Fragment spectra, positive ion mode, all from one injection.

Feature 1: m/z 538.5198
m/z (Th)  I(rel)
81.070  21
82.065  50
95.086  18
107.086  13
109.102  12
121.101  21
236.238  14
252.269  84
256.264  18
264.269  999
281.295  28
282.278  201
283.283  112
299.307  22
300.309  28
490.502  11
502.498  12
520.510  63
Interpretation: Fragments are those of a ceramide. Mass fits Cer 18:1;O2/16:0, C34H67NO3, as [M+H]+. Double-bond positions are not determined. Retention 12.8 min.
Fragment ions: 520.510: C34H66NO2+; 264.269: C18H34N+; 252.269: C17H34N+; 82.065: C5H8N+

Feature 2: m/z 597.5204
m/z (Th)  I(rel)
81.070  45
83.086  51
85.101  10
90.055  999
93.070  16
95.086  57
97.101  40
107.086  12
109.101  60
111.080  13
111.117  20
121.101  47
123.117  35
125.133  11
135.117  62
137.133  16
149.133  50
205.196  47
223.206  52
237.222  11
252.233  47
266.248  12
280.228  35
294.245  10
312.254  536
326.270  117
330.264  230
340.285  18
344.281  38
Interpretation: The ion is C35H69N2O5+. Class: Carboxylic acids and derivatives. Retention 13.0 min.
Fragment ions: 330.264: C18H36NO4+; 326.270: C19H36NO3+; 312.254: C18H34NO3+; 252.233: C16H30NO+; 223.206: C15H27O+; 205.196: C15H25+; 149.133: C11H17+; 135.117: C10H15+; 121.101: C9H13+; 109.101: C8H13+; 97.101: C7H13+; 95.086: C7H11+; 90.055: C3H8NO2+; 83.086: C6H11+; 81.070: C6H9+

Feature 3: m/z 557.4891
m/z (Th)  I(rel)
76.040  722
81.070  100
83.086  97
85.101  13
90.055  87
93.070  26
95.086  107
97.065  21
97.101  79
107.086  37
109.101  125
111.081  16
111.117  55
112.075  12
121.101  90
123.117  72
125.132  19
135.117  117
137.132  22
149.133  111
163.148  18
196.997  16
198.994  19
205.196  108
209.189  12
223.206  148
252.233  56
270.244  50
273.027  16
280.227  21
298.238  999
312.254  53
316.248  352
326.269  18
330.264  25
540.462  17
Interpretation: The ion is C32H65N2O5+. Retention 11.8 min.
Fragment ions: 316.248: C17H34NO4+; 312.254: C18H34NO3+; 298.238: C17H32NO3+; 270.244: C16H32NO2+; 252.233: C16H30NO+; 223.206: C15H27O+; 205.196: C15H25+; 149.133: C11H17+; 135.117: C10H15+; 123.117: C9H15+; 121.101: C9H13+; 111.117: C8H15+; 109.101: C8H13+; 97.101: C7H13+; 95.086: C7H11+; 90.055: C3H8NO2+; 83.086: C6H11+; 81.070: C6H9+; 76.040: C2H6NO2+

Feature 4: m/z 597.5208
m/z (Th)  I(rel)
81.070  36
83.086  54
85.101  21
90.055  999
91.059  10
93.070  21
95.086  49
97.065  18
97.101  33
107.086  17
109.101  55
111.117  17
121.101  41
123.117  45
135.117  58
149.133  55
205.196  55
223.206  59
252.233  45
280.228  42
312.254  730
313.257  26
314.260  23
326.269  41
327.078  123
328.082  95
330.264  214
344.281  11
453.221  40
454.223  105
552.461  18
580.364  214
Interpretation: The ion is C35H69N2O5+. Class: Carboxylic acids and derivatives. Retention 11.9 min.
Fragment ions: 330.264: C18H36NO4+; 326.269: C19H36NO3+; 312.254: C18H34NO3+; 280.228: C17H30NO2+; 252.233: C16H30NO+; 223.206: C15H27O+; 205.196: C15H25+; 149.133: C11H17+; 135.117: C10H15+; 123.117: C9H15+; 121.101: C9H13+; 109.101: C8H13+; 95.086: C7H11+; 90.055: C3H8NO2+; 83.086: C6H11+

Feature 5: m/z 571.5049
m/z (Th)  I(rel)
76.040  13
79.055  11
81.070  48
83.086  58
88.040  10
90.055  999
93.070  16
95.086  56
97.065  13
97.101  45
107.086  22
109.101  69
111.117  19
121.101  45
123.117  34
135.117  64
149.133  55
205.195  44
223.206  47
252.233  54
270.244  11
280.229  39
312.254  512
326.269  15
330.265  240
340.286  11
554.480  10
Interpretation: Tentative composition C33H67N2O5+. Another ion of the same compound would help confirm this. Retention 13.0 min.
Fragment ions: 330.265: C18H36NO4+; 312.254: C18H34NO3+; 252.233: C16H30NO+; 223.206: C15H27O+; 205.195: C15H25+; 149.133: C11H17+; 135.117: C10H15+; 121.101: C9H13+; 109.101: C8H13+; 97.101: C7H13+; 95.086: C7H11+; 90.055: C3H8NO2+; 83.086: C6H11+; 81.070: C6H9+

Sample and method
Source given for the study: environmental samples
Acquired on: Q Exactive
Study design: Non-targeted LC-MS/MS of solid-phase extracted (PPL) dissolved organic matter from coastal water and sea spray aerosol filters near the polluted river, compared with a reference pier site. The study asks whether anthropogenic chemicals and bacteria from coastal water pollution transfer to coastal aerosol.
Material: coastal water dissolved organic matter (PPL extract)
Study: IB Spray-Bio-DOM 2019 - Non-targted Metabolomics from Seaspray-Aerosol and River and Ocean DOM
